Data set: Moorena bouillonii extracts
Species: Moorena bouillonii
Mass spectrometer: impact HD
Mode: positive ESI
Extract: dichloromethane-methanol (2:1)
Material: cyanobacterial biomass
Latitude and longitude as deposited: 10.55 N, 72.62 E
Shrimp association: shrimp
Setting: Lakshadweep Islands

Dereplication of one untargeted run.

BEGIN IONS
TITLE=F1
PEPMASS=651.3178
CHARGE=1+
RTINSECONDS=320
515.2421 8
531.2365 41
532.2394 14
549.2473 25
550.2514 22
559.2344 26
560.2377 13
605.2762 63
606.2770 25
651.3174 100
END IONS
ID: C38H43N4O6+; most likely C38H42N4O6 as [M+H]+. No structure assigned. Likely class: Tetrapyrroles and derivatives.
Annotated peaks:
- 531.2365: C30H33N3O6+•
- 559.2344: C36H33NO5+•
- 605.2762: C36H37N4O5+ (loss of C2H6O)
- 651.3174: C38H43N4O6+ precursor

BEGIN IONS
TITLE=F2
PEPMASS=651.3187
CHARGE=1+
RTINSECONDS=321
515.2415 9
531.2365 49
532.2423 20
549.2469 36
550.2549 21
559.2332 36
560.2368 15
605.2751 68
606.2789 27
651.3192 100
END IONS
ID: C38H43N4O6+; most likely C38H42N4O6 as [M+H]+. No structure assigned. Likely class: Tetrapyrroles and derivatives.
Annotated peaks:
- 531.2365: C30H33N3O6+•
- 559.2332: C36H33NO5+•
- 605.2751: C36H37N4O5+ (loss of C2H6O)
- 651.3192: C38H43N4O6+ precursor

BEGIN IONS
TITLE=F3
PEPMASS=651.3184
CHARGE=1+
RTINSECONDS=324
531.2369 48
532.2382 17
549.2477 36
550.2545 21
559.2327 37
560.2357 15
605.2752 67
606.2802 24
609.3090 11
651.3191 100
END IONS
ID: C38H43N4O6+; most likely C38H42N4O6 as [M+H]+. No structure assigned. Likely class: Tetrapyrroles and derivatives.
Annotated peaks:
- 531.2369: C30H33N3O6+•
- 549.2477: C33H33N4O4+ (loss of C5H10O2)
- 605.2752: C36H37N4O5+ (loss of C2H6O)
- 651.3191: C38H43N4O6+ precursor

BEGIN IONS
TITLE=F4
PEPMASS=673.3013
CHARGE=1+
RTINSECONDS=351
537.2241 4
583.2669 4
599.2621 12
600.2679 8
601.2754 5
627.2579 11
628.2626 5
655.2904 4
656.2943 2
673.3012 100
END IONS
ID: C38H42N4NaO6+; most likely C38H42N4O6 as [M+Na]+. No structure assigned.
Annotated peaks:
- 583.2669: C35H36N4NaO3+ (loss of C3H6O3)
- 599.2621: C35H36N4NaO4+ (loss of C3H6O2)
- 627.2579: C36H36N4NaO5+ (loss of C2H6O)
- 655.2904: C38H40N4NaO5+ (loss of H2O)
- 673.3012: C38H42N4NaO6+ precursor

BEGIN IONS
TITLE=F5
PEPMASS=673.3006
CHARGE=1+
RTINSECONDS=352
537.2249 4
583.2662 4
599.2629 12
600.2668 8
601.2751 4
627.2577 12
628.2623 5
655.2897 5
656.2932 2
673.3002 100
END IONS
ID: C38H42N4NaO6+; most likely C38H42N4O6 as [M+Na]+. No structure assigned.
Annotated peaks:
- 583.2662: C35H36N4NaO3+ (loss of C3H6O3)
- 599.2629: C35H36N4NaO4+ (loss of C3H6O2)
- 627.2577: C36H36N4NaO5+ (loss of C2H6O)
- 655.2897: C38H40N4NaO5+ (loss of H2O)
- 673.3002: C38H42N4NaO6+ precursor

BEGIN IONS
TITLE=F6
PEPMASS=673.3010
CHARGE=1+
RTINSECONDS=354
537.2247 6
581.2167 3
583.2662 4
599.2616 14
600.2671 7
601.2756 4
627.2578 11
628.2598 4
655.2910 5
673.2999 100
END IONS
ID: C38H42N4NaO6+; most likely C38H42N4O6 as [M+Na]+. No structure assigned.
Annotated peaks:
- 583.2662: C35H36N4NaO3+ (loss of C3H6O3)
- 599.2616: C35H36N4NaO4+ (loss of C3H6O2)
- 627.2578: C36H36N4NaO5+ (loss of C2H6O)
- 655.2910: C38H40N4NaO5+ (loss of H2O)
- 673.2999: C38H42N4NaO6+ precursor

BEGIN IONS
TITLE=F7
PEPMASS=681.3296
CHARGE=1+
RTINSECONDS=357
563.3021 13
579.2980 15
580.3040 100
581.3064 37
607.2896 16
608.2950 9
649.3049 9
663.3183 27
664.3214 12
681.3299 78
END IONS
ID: Ion C36H45F3N6O2P+; neutral C36H44F3N6O2P, RDBE 17; structure open.
Annotated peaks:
- 607.2896: C33H40F2N5O2P+•
- 608.2950: C33H41F2N5O2P+ (loss of C3H4FN)
- 681.3299: C36H45F3N6O2P+ precursor

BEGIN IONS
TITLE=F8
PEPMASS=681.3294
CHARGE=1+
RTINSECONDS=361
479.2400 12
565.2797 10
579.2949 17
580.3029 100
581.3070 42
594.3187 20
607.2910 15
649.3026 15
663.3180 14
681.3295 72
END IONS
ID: C39H48ClF2N2O4+ fits the precursor and fragments; [M+H]+ of C39H47ClF2N2O4. Structure not assigned.
Annotated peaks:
- 479.2400: C30H33F2O3+
- 580.3029: C38H40F2NO2+ (loss of CH8ClNO2)
- 594.3187: C39H42F2NO2+ (loss of H6ClNO2)
- 649.3026: C38H44ClF2N2O3+ (loss of CH4O)
- 663.3180: C39H46ClF2N2O3+ (loss of H2O)
- 681.3295: C39H48ClF2N2O4+ precursor

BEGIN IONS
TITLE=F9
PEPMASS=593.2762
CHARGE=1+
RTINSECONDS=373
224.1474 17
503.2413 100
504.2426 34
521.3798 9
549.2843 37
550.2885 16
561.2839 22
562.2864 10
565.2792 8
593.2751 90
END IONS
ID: Ion formula C35H37N4O5+; adduct and structure open. Likely class: Tetrapyrroles and derivatives.
Annotated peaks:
- 503.2413: C29H33N3O5+•
- 549.2843: C34H37N4O3+ (loss of CO2)
- 565.2792: C34H37N4O4+ (loss of CO)
- 593.2751: C35H37N4O5+ precursor

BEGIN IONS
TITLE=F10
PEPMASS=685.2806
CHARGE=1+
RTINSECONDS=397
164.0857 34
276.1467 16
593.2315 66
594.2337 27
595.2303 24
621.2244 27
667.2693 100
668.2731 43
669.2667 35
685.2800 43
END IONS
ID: Ion C34H40F3N6O4S+; neutral C34H39F3N6O4S, RDBE 17; structure open.
Annotated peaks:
- 164.0857: C5H14N3OS+
- 621.2244: C32H32F3N6O2S+ (loss of C2H8O2)
- 667.2693: C34H38F3N6O3S+ (loss of H2O)
- 685.2800: C34H40F3N6O4S+ precursor

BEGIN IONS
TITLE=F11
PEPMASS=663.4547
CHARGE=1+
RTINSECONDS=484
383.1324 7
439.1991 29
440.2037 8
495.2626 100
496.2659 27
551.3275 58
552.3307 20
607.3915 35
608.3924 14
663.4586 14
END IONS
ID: C42H63O4P, seen as [M+H]+. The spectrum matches Tris(2,4-di-tert-butylphenyl)phosphate, CC(C)(C)c1ccc(OP(=O)(Oc2ccc(C(C)(C)C)cc2C(C)(C)C)Oc2ccc(C(C)(C)C)cc2C(C)(C)C)c(C(C)(C)C)c1 (MSI level 2).
Annotated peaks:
- 551.3275: C34H48O4P+ (loss of C8H16)
- 607.3915: C38H56O4P+ (loss of C4H8)
- 663.4586: C42H64O4P+ precursor
